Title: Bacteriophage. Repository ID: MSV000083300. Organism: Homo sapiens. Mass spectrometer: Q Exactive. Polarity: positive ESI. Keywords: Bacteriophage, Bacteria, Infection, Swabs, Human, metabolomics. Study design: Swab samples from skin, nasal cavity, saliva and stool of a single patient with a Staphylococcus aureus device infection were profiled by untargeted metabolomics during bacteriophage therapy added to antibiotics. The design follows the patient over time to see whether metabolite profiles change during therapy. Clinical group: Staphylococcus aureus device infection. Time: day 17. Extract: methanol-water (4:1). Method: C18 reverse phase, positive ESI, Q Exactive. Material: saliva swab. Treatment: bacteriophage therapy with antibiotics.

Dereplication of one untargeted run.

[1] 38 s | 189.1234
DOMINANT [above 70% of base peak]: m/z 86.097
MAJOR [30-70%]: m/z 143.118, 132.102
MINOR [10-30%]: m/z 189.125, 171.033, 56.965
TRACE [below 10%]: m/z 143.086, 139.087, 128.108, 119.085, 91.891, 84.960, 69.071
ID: Ion C8H17N2O3+, likely [M+H]+ of C8H16N2O3; structure open.
Chance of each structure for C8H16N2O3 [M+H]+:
- Gly-Ile, CCC(C)C(NC(=O)CN)C(=O)O (0.15)
- Gly-Leu, CC(C)CC(NC(=O)CN)C(=O)O (0.12)
- something else (0.73)
Peak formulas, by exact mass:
- m/z 86.097 C5H12N+
- m/z 128.108 C7H14NO+ loss of CH3NO2
- m/z 132.102 C6H14NO2+ loss of C2H3NO
- m/z 139.087 C7H11N2O+ loss of CH6O2
- m/z 143.118 C7H15N2O+ loss of CH2O2
- m/z 189.125 C8H17N2O3+ precursor

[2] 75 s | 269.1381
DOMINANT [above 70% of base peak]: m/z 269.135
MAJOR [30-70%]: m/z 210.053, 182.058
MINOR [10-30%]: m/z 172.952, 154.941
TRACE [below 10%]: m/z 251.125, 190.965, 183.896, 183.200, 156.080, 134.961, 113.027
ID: Unknown.

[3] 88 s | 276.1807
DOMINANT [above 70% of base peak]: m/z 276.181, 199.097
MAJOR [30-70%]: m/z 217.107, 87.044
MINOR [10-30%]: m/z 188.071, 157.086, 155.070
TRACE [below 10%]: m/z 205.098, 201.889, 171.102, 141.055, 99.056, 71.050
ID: Composition C13H26NO5+; not identified further.
Chance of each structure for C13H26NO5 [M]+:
- C[N+](C)(C)CCOC(=O)CC(O)CCCCC(=O)O (in silico) (0.13)
- something else (0.87)
Peak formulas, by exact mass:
- m/z 87.044 C4H7O2+
- m/z 141.055 C7H9O3+
- m/z 157.086 C8H13O3+
- m/z 171.102 C9H15O3+
- m/z 199.097 C10H15O4+ loss of C3H11NO
- m/z 217.107 C10H17O5+ loss of C3H9N
- m/z 276.181 C13H26NO5+ precursor

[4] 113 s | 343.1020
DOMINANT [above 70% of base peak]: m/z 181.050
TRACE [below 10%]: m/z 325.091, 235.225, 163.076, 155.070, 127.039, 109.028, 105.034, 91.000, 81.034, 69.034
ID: Composition C15H19O9+; not identified further.
Peak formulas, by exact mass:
- m/z 81.034 C5H5O+
- m/z 155.070 C8H11O3+
- m/z 163.076 C10H11O2+
- m/z 181.050 C9H9O4+

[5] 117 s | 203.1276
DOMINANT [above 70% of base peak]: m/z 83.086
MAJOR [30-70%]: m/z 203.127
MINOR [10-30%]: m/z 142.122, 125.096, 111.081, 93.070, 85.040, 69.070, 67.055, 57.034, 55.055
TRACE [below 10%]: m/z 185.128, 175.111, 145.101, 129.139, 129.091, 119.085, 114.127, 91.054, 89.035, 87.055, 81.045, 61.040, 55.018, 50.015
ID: Composition C10H19O4+; not identified further.
Chance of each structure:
- O=C(CCCCCCO)OCC(O)CO as [M+H-H2O]+ (in silico) (0.11)
- 2,3-dihydroxypropyl hept-4-enoate, CCC=CCCC(=O)OCC(O)CO as [M+H]+ (0.04)
- something else (0.85)
Peak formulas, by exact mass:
- m/z 55.018 C3H3O+
- m/z 55.055 C4H7+
- m/z 57.034 C3H5O+
- m/z 67.055 C5H7+
- m/z 69.070 C5H9+
- m/z 83.086 C6H11+
- m/z 91.054 C7H7+
- m/z 93.070 C7H9+
- m/z 111.081 C7H11O+ loss of C3H8O3
- m/z 119.085 C9H11+ loss of CH8O4
- m/z 125.096 C8H13O+ loss of C2H6O3
- m/z 129.091 C7H13O2+ loss of C3H6O2
- m/z 203.127 C10H19O4+ precursor

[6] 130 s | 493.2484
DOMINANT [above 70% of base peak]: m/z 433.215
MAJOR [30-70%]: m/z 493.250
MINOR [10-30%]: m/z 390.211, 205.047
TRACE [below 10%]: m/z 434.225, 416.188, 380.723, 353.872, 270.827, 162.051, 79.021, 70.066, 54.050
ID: No confident match or formula.

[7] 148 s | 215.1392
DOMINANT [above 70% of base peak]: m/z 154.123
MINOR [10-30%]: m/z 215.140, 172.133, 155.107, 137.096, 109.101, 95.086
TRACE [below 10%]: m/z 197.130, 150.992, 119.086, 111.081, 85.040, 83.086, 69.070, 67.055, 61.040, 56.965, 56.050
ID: Ion C10H19N2O3+, likely [M+H]+ of C10H18N2O3; structure open.
Chance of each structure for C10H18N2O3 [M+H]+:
- Dethiobiotin, CC1NC(=O)NC1CCCCCC(=O)O (0.37)
- 2-[1-[(carbamoylamino)methyl]cyclohexyl]acetic acid, NC(=O)NCC1(CC(=O)O)CCCCC1 (0.04)
- something else (0.59)
Peak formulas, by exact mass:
- m/z 56.050 C3H6N+
- m/z 67.055 C5H7+
- m/z 69.070 C5H9+
- m/z 83.086 C6H11+
- m/z 85.040 C3H5N2O+
- m/z 95.086 C7H11+
- m/z 109.101 C8H13+
- m/z 119.086 C9H11+ loss of CH8N2O3
- m/z 137.096 C9H13O+ loss of CH6N2O2
- m/z 154.123 C9H16NO+ loss of CH3NO2
- m/z 155.107 C9H15O2+ loss of CH4N2O
- m/z 172.133 C9H18NO2+ loss of HNCO
- m/z 215.140 C10H19N2O3+ precursor

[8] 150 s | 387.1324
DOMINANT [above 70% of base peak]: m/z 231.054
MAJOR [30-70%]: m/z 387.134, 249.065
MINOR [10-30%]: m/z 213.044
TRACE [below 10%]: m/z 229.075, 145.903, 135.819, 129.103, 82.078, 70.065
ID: Unassigned.

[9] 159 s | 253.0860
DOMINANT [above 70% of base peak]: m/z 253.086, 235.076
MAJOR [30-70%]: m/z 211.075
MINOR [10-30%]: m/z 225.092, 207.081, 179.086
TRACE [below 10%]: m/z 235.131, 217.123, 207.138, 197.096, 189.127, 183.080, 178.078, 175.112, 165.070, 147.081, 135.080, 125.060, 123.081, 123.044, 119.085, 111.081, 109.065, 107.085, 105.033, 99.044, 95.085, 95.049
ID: Composition C16H13O3+; not identified further.
Peak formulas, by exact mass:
- m/z 95.049 C6H7O+
- m/z 99.044 C5H7O2+
- m/z 105.033 C7H5O+
- m/z 123.044 C7H7O2+
- m/z 165.070 C13H9+ loss of C3H4O3
- m/z 179.086 C14H11+ loss of C2H2O3
- m/z 183.080 C13H11O+ loss of C3H2O2
- m/z 197.096 C14H13O+ loss of C2O2
- m/z 207.081 C15H11O+ loss of CH2O2
- m/z 211.075 C14H11O2+ loss of C2H2O
- m/z 225.092 C15H13O2+ loss of CO
- m/z 235.076 C16H11O2+ loss of H2O
- m/z 253.086 C16H13O3+ precursor

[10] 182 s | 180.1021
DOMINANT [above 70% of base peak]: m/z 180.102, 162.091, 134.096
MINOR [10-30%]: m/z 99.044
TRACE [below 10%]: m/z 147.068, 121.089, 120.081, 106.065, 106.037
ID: Ion C10H14NO2+, likely [M+H]+ of C10H13NO2; structure open.
Peak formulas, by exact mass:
- m/z 99.044 C5H7O2+ loss of C5H7N
- m/z 106.065 C7H8N+ loss of C3H6O2
- m/z 120.081 C8H10N+ loss of C2H4O2
- m/z 134.096 C9H12N+ loss of CH2O2
- m/z 162.091 C10H12NO+ loss of H2O
- m/z 180.102 C10H14NO2+ precursor

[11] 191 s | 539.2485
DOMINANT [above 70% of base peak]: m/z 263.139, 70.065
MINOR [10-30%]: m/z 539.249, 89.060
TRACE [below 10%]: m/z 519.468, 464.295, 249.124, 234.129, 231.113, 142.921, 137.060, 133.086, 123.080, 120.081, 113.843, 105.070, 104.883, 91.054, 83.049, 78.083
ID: Ion C28H35N4O7+, likely [M+H]+ of C28H34N4O7; structure open.
Chance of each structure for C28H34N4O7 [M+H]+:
- NC(CCC(=O)O)C(=O)NC(Cc1ccccc1)C(=O)N1CCCC1C(=O)NC(Cc1ccccc1)C(=O)O (in silico) (0.21)
- something else (0.79)
Peak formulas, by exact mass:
- m/z 70.065 C4H8N+
- m/z 91.054 C7H7+
- m/z 105.070 C8H9+
- m/z 120.081 C8H10N+
- m/z 123.080 C8H11O+
- m/z 137.060 C8H9O2+
- m/z 231.113 C13H15N2O2+
- m/z 249.124 C13H17N2O3+
- m/z 263.139 C14H19N2O3+
- m/z 539.249 C28H35N4O7+ precursor

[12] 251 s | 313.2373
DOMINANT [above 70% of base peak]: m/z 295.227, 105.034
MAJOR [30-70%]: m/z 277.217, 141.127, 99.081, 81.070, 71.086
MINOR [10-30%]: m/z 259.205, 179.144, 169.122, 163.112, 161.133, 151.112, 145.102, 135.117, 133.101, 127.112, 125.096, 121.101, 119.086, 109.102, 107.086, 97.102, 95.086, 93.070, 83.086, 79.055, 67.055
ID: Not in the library, but it fragments like FA 18:2;O offset by +15.9949 = +O. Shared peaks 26, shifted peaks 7. So [M+H]+ of C18H32O4. The scaffold is a hypothesis.
Peak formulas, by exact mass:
- m/z 67.055 C5H7+
- m/z 71.086 C5H11+
- m/z 79.055 C6H7+
- m/z 81.070 C6H9+
- m/z 83.086 C6H11+
- m/z 93.070 C7H9+
- m/z 95.086 C7H11+
- m/z 97.102 C7H13+
- m/z 99.081 C6H11O+
- m/z 107.086 C8H11+
- m/z 109.102 C8H13+
- m/z 119.086 C9H11+
- m/z 121.101 C9H13+
- m/z 125.096 C8H13O+
- m/z 127.112 C8H15O+
- m/z 133.101 C10H13+
- m/z 135.117 C10H15+
- m/z 145.102 C11H13+
- m/z 151.112 C10H15O+
- m/z 161.133 C12H17+
- m/z 163.112 C11H15O+
- m/z 169.122 C10H17O2+
- m/z 179.144 C12H19O+
- m/z 277.217 C18H29O2+ loss of 2 H2O
- m/z 295.227 C18H31O3+ loss of H2O

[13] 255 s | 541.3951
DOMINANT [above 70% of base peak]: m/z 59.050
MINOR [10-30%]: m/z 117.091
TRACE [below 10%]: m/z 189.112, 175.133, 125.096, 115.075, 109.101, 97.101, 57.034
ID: Neutral formula C27H56O10 ([M+H]+); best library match PPG (9), SMILES CC(O)COC(C)COC(C)COC(C)COC(C)COC(C)COC(C)COC(C)COC(C)CO.
Peak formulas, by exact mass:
- m/z 57.034 C3H5O+
- m/z 59.050 C3H7O+
- m/z 115.075 C6H11O2+
- m/z 117.091 C6H13O2+
- m/z 175.133 C9H19O3+

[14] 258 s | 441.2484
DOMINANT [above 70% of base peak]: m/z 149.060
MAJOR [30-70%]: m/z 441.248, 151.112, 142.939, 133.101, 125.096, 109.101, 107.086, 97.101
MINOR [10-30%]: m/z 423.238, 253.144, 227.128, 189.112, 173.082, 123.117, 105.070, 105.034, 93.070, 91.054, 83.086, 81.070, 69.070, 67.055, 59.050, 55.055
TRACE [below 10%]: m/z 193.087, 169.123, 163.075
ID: Formula only (level 4): ion C23H37O8+; adduct uncertain.
Peak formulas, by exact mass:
- m/z 55.055 C4H7+
- m/z 59.050 C3H7O+
- m/z 67.055 C5H7+
- m/z 69.070 C5H9+
- m/z 81.070 C6H9+
- m/z 83.086 C6H11+
- m/z 91.054 C7H7+
- m/z 93.070 C7H9+
- m/z 97.101 C7H13+
- m/z 105.034 C7H5O+
- m/z 105.070 C8H9+
- m/z 107.086 C8H11+
- m/z 109.101 C8H13+
- m/z 123.117 C9H15+
- m/z 125.096 C8H13O+
- m/z 133.101 C10H13+
- m/z 149.060 C9H9O2+
- m/z 151.112 C10H15O+
- m/z 163.075 C10H11O2+
- m/z 169.123 C10H17O2+
- m/z 173.082 C8H13O4+
- m/z 189.112 C9H17O4+
- m/z 193.087 C11H13O3+
- m/z 227.128 C12H19O4+
- m/z 253.144 C14H21O4+
- m/z 423.238 C23H35O7+ loss of H2O
- m/z 441.248 C23H37O8+ precursor

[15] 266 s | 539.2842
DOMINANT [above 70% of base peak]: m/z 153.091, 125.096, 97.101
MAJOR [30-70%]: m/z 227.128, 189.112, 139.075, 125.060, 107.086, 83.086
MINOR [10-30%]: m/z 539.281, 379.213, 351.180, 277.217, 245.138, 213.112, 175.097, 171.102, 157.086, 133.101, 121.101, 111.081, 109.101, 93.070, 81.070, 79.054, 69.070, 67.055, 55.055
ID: Composition C28H43O10+; not identified further.
Peak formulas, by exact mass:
- m/z 55.055 C4H7+
- m/z 67.055 C5H7+
- m/z 69.070 C5H9+
- m/z 79.054 C6H7+
- m/z 81.070 C6H9+
- m/z 83.086 C6H11+
- m/z 93.070 C7H9+
- m/z 97.101 C7H13+
- m/z 107.086 C8H11+
- m/z 109.101 C8H13+
- m/z 111.081 C7H11O+
- m/z 121.101 C9H13+
- m/z 125.060 C7H9O2+
- m/z 125.096 C8H13O+
- m/z 133.101 C10H13+
- m/z 139.075 C8H11O2+
- m/z 153.091 C9H13O2+
- m/z 157.086 C8H13O3+
- m/z 171.102 C9H15O3+
- m/z 175.097 C8H15O4+
- m/z 189.112 C9H17O4+
- m/z 213.112 C11H17O4+
- m/z 227.128 C12H19O4+
- m/z 245.138 C12H21O5+
- m/z 277.217 C18H29O2+
- m/z 351.180 C19H27O6+
- m/z 379.213 C21H31O6+
- m/z 539.281 C28H43O10+ precursor

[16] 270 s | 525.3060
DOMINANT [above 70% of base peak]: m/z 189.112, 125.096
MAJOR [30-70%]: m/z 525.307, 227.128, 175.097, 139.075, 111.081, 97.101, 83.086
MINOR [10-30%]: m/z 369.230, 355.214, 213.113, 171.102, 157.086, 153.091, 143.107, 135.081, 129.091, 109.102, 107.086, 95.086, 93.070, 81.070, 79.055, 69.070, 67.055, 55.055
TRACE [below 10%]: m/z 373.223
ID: Ion formula probably C28H45O9+. This ion alone may not settle the call.
Peak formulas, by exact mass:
- m/z 55.055 C4H7+
- m/z 67.055 C5H7+
- m/z 69.070 C5H9+
- m/z 79.055 C6H7+
- m/z 81.070 C6H9+
- m/z 83.086 C6H11+
- m/z 93.070 C7H9+
- m/z 95.086 C7H11+
- m/z 97.101 C7H13+
- m/z 107.086 C8H11+
- m/z 109.102 C8H13+
- m/z 111.081 C7H11O+
- m/z 125.096 C8H13O+
- m/z 129.091 C7H13O2+
- m/z 135.081 C9H11O+
- m/z 139.075 C8H11O2+
- m/z 143.107 C8H15O2+
- m/z 153.091 C9H13O2+
- m/z 157.086 C8H13O3+
- m/z 171.102 C9H15O3+
- m/z 175.097 C8H15O4+
- m/z 189.112 C9H17O4+
- m/z 213.113 C11H17O4+
- m/z 227.128 C12H19O4+
- m/z 373.223 C19H33O7+
- m/z 525.307 C28H45O9+ precursor

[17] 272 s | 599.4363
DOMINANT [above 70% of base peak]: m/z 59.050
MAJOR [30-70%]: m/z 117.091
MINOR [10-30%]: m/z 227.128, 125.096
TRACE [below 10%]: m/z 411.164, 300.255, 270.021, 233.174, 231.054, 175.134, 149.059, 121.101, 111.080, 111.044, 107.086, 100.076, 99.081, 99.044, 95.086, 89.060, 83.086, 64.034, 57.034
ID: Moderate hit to PPG (10), CC(O)COC(C)COC(C)COC(C)COC(C)COC(C)COC(C)COC(C)COC(C)COC(C)CO; C30H62O11 as [M+H]+. The formula is firmer than the structure.
Peak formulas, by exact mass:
- m/z 57.034 C3H5O+
- m/z 59.050 C3H7O+
- m/z 99.081 C6H11O+
- m/z 117.091 C6H13O2+
- m/z 175.134 C9H19O3+
- m/z 233.174 C12H25O4+

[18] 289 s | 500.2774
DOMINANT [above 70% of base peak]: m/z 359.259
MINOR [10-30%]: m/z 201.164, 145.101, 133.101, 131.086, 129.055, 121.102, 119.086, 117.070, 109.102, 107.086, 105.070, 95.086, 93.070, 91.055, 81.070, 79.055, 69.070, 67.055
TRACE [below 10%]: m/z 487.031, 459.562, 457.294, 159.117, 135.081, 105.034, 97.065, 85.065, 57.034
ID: LPE 20:5, C25H42NO7P, [M+H]+; lysophosphatidylethanolamine by its class-specific fragments. Double-bond position and branching are not determined.
Peak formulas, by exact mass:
- m/z 57.034 C3H5O+
- m/z 67.055 C5H7+
- m/z 69.070 C5H9+
- m/z 79.055 C6H7+
- m/z 81.070 C6H9+
- m/z 85.065 C5H9O+
- m/z 91.055 C7H7+
- m/z 93.070 C7H9+
- m/z 95.086 C7H11+
- m/z 97.065 C6H9O+
- m/z 105.034 C7H5O+
- m/z 105.070 C8H9+
- m/z 107.086 C8H11+
- m/z 109.102 C8H13+
- m/z 117.070 C9H9+
- m/z 119.086 C9H11+
- m/z 121.102 C9H13+
- m/z 129.055 C6H9O3+
- m/z 131.086 C10H11+
- m/z 133.101 C10H13+
- m/z 135.081 C9H11O+
- m/z 145.101 C11H13+
- m/z 159.117 C12H15+
- m/z 201.164 C15H21+
- m/z 359.259 C23H35O3+

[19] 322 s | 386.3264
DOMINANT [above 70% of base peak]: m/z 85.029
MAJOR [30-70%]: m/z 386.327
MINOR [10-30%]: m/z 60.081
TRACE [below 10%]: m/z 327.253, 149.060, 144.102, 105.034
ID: Lipid: CAR 15:0 (C22H43NO4, [M+H]+). The spectrum gives chain length, not branching or attachment site.
Peak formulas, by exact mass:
- m/z 60.081 C3H10N+
- m/z 85.029 C4H5O2+
- m/z 327.253 C19H35O4+ loss of C3H9N
- m/z 386.327 C22H44NO4+ precursor

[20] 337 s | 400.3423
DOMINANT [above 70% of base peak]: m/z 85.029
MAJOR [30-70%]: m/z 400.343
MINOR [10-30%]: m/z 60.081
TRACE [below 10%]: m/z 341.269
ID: Composition C23H46NO4+; not identified further. Class: Fatty Acyls.
Peak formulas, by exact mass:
- m/z 60.081 C3H10N+
- m/z 85.029 C4H5O2+
- m/z 341.269 C20H37O4+ loss of C3H9N
- m/z 400.343 C23H46NO4+ precursor

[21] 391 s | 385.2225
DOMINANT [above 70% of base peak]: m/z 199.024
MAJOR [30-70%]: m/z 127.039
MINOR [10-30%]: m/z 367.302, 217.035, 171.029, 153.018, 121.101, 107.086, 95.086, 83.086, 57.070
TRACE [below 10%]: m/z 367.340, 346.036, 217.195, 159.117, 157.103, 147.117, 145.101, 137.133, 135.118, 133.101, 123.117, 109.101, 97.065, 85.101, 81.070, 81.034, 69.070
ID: Ion C20H33O7+, likely [M+H]+ of C20H32O7; structure open.
Peak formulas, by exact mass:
- m/z 57.070 C4H9+
- m/z 69.070 C5H9+
- m/z 81.034 C5H5O+
- m/z 81.070 C6H9+
- m/z 83.086 C6H11+
- m/z 85.101 C6H13+
- m/z 95.086 C7H11+
- m/z 97.065 C6H9O+
- m/z 107.086 C8H11+
- m/z 109.101 C8H13+
- m/z 121.101 C9H13+
- m/z 123.117 C9H15+
- m/z 127.039 C6H7O3+
- m/z 133.101 C10H13+
- m/z 135.118 C10H15+
- m/z 137.133 C10H17+
- m/z 145.101 C11H13+
- m/z 147.117 C11H15+
- m/z 153.018 C7H5O4+
- m/z 159.117 C12H15+
- m/z 171.029 C7H7O5+
- m/z 199.024 C8H7O6+
- m/z 217.035 C8H9O7+
- m/z 217.195 C16H25+

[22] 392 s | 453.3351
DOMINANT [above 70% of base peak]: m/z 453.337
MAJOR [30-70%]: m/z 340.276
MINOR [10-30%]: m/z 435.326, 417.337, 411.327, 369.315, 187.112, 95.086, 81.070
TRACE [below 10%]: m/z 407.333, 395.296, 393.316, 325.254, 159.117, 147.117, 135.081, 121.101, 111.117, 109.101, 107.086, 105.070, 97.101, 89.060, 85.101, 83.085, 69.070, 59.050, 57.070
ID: Composition C28H46NaO3+; not identified further. This ion alone may not settle the call.
Peak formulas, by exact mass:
- m/z 57.070 C4H9+
- m/z 59.050 C3H7O+
- m/z 69.070 C5H9+
- m/z 81.070 C6H9+
- m/z 83.085 C6H11+
- m/z 85.101 C6H13+
- m/z 95.086 C7H11+
- m/z 97.101 C7H13+
- m/z 105.070 C8H9+
- m/z 107.086 C8H11+
- m/z 109.101 C8H13+
- m/z 111.117 C8H15+
- m/z 121.101 C9H13+
- m/z 135.081 C9H11O+
- m/z 147.117 C11H15+
- m/z 159.117 C12H15+
- m/z 187.112 C13H15O+
- m/z 325.254 C23H33O+
- m/z 340.276 C24H36O+•
- m/z 369.315 C26H41O+ loss of C2H5NaO2
- m/z 393.316 C28H41O+ loss of H5NaO2
- m/z 411.327 C28H43O2+ loss of H3NaO
- m/z 417.337 C27H45O3+ loss of CHNa
- m/z 453.337 C28H46NaO3+ precursor
